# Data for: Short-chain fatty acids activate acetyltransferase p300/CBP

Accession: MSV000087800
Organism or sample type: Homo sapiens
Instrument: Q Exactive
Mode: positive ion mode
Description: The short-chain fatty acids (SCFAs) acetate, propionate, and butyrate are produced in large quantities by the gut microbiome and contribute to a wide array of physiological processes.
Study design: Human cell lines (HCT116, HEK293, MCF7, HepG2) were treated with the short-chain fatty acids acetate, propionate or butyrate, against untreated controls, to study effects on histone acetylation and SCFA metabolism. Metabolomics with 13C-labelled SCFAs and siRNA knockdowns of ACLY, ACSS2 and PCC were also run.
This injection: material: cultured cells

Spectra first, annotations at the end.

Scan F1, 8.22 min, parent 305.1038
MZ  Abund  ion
143.0607  15  C9H7N2+ loss of C8H6N2O2
144.0636  1
144.0687  5  C9H8N2+•
146.0240  9
186.0669  1  C10H8N3O+ loss of C7H5NO
204.1760  1
232.1696  1
249.1963  1
261.1141  1  C16H13N4+ loss of CO2
262.0980  1  C16H12N3O+ loss of HNCO
287.0919  3
287.1292  1
288.0773  2  C17H10N3O2+ loss of NH3
305.1039  100  C17H13N4O2+ (precursor)
Scan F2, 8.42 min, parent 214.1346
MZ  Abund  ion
70.0661  3
139.0029  8
144.0687  62  C9H8N2+•
145.0766  100  C9H9N2+ loss of C4H7N
146.0797  8
157.0136  3
197.1080  17  C13H13N2+ loss of NH3
214.1346  91  C13H16N3+ (precursor)
Scan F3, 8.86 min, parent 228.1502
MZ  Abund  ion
84.0816  3  C5H10N+ loss of C9H8N2
144.0687  50  C9H8N2+•
145.0765  30  C9H9N2+ loss of C5H9N
146.0795  3
169.0764  2
211.1235  6  C14H15N2+ loss of NH3
228.1501  100  C14H18N3+ (precursor)
Scan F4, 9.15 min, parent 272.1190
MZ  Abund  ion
160.0870  1
255.0920  3  C18H11N2+ loss of NH3
270.2805  1
272.1189  100  C18H14N3+ (precursor)
Scan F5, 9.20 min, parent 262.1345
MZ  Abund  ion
91.0550  5  C7H7+ loss of C10H9N3
118.0657  58  C8H8N+ loss of C9H8N2
119.0690  5
144.0686  32  C9H8N2+•
145.0765  32  C9H9N2+ loss of C8H7N
245.1079  100  C17H13N2+ loss of NH3
246.1114  17
262.1345  45  C17H16N3+ (precursor)
Scan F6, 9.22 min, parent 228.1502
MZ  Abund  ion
84.0817  6  C5H10N+ loss of C9H8N2
144.0687  58  C9H8N2+•
145.0766  74  C9H9N2+ loss of C5H9N
146.0797  7
211.1237  6  C14H15N2+ loss of NH3
228.1502  100  C14H18N3+ (precursor)
Scan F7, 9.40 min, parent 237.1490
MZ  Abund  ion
57.0709  6  C4H9+ loss of C10H12O3
83.0500  5  C5H7O+ loss of C9H14O2
109.0654  14  C7H9O+ loss of C7H12O2
135.0809  4  C9H11O+ loss of C5H10O2
137.0963  4  C9H13O+ loss of C5H8O2
163.0755  8  C10H11O2+ loss of C4H10O
173.1330  5  C13H17+ loss of CH2O2 + H2O
191.1436  100  C13H19O+ loss of CH2O2
192.1469  12
193.1592  12  C13H21O+ loss of CO2
201.1279  7  C14H17O+ loss of 2 H2O
219.1386  28  C14H19O2+ loss of H2O
220.1421  6
237.1490  11  C14H21O3+ (precursor)
Scan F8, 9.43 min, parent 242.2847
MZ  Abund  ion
57.0709  2  C4H9+ loss of C12H27N
71.0865  4  C5H11+ loss of C11H25N
74.0974  1  C4H12N+ loss of C12H24
86.0974  1
130.1595  14  C8H20N+ loss of C8H16
131.1624  1
242.2847  100  C16H36N+ (precursor)
Scan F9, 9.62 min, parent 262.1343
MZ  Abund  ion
91.0551  5  C7H7+ loss of C10H9N3
118.0656  69  C8H8N+ loss of C9H8N2
119.0689  5
144.0685  42  C9H8N2+•
145.0765  37  C9H9N2+ loss of C8H7N
146.0796  6
170.0720  7  C10H8N3+ loss of C7H8
245.1078  100  C17H13N2+ loss of NH3
246.1118  17
262.1343  56  C17H16N3+ (precursor)
Scan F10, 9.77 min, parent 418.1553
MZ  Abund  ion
287.1297  5
372.1503  3
400.1450  100  C17H16F2N9O+ loss of H2O
401.1482  29
416.1874  9
Scan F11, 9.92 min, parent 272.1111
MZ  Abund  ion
105.0705  1  C8H9+ loss of C8H9NOS
112.0221  3  C5H6NS+ loss of C11H12O
124.0219  1  C6H6NS+ loss of C10H12O
133.0652  11  C9H9O+ loss of C7H9NS
134.0684  1
152.0167  1  C7H6NOS+ loss of C9H12
161.0964  12  C11H13O+ loss of C5H5NS
162.0989  1
162.1040  1  C11H14O+•
238.1234  1  C16H16NO+ loss of H2S
245.1071  1
272.1108  100  C16H18NOS+ (precursor)
Scan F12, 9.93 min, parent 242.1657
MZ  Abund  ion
81.0707  3
98.0972  5  C6H12N+ loss of C9H8N2
144.0686  57  C9H8N2+•
145.0764  69  C9H9N2+ loss of C6H11N
146.0797  8
225.1391  12  C15H17N2+ loss of NH3
242.1657  100  C15H20N3+ (precursor)

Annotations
F1 (305.1038): Likely formula C17H12N4O2 ([M+H]+, ion C17H13N4O2+). Likely class: Diazanaphthalenes.
Ranked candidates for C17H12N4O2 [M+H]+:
  O=c1[nH]c2ccccc2c(=O)n1N=Cc1c[nH]c2ccccc12, p=0.21
  O=c1[nH]c2ccccc2c(=O)n1Nc1ccc2ccccc2n1 (in silico), p=0.13
  something else, p=0.66
F2 (214.1346): Likely formula C13H15N3 ([M+H]+, ion C13H16N3+).
F3 (228.1502): Likely formula C14H17N3 ([M+H]+, ion C14H18N3+). Likely class: Quinolines and derivatives.
F4 (272.1190): Likely formula C18H13N3 ([M+H]+, ion C18H14N3+). (p = 0.91).
Ranked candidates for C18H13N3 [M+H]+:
  Nc1nc2ccccc2cc1-c1ccc2ccccc2n1 (in silico), p=0.08
  N-isoquinolin-1-ylisoquinolin-1-amine, c1ccc2c(Nc3nccc4ccccc34)nccc2c1, p=0.04
  2-amino-4,6-diphenylpyridine-3-carbonitrile, N#Cc1c(-c2ccccc2)cc(-c2ccccc2)nc1N, p=0.04
  2-naphthalen-1-ylquinazolin-4-amine, Nc1nc(-c2cccc3ccccc23)nc2ccccc12, p=0.03
  something else, p=0.81
F5 (262.1345): Likely formula C17H15N3 ([M+H]+, ion C17H16N3+). (p = 0.98).
Ranked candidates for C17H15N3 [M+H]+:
  N-[(E)-(2-methylphenyl)methylideneamino]quinolin-2-amine, Cc1ccccc1C=NNc1ccc2ccccc2n1, p=0.47
  N-[(E)-(4-methylphenyl)methylideneamino]quinolin-2-amine, Cc1ccc(C=NNc2ccc3ccccc3n2)cc1, p=0.19
  something else, p=0.34
F6 (228.1502): Likely formula C14H17N3 ([M+H]+, ion C14H18N3+). Likely class: Quinolines and derivatives. (p = 0.99)
F7 (237.1490): Likely formula C14H20O3 ([M+H]+, ion C14H21O3+).
F8 (242.2847): Ion formula C16H36N+; adduct and structure open.
F9 (262.1343): Likely formula C17H15N3 ([M+H]+, ion C17H16N3+).
Ranked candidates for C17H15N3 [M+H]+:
  N-[(E)-(2-methylphenyl)methylideneamino]quinolin-2-amine, Cc1ccccc1C=NNc1ccc2ccccc2n1, p=0.47
  N-[(E)-(4-methylphenyl)methylideneamino]quinolin-2-amine, Cc1ccc(C=NNc2ccc3ccccc3n2)cc1, p=0.19
  something else, p=0.34
F10 (418.1553): Level 4: C17H17F2N9O2 | [M+H]+.
F11 (272.1111): Likely formula C16H17NOS ([M+H]+, ion C16H18NOS+). (p = 0.73).
Ranked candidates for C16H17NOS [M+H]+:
  1-(4-ethylphenyl)-2-pyridin-2-ylsulfanylpropan-1-one, CCc1ccc(C(=O)C(C)Sc2ccccn2)cc1, p=0.23
  something else, p=0.77
F12 (242.1657): Likely formula C15H19N3 ([M+H]+, ion C15H20N3+). (p = 0.99)
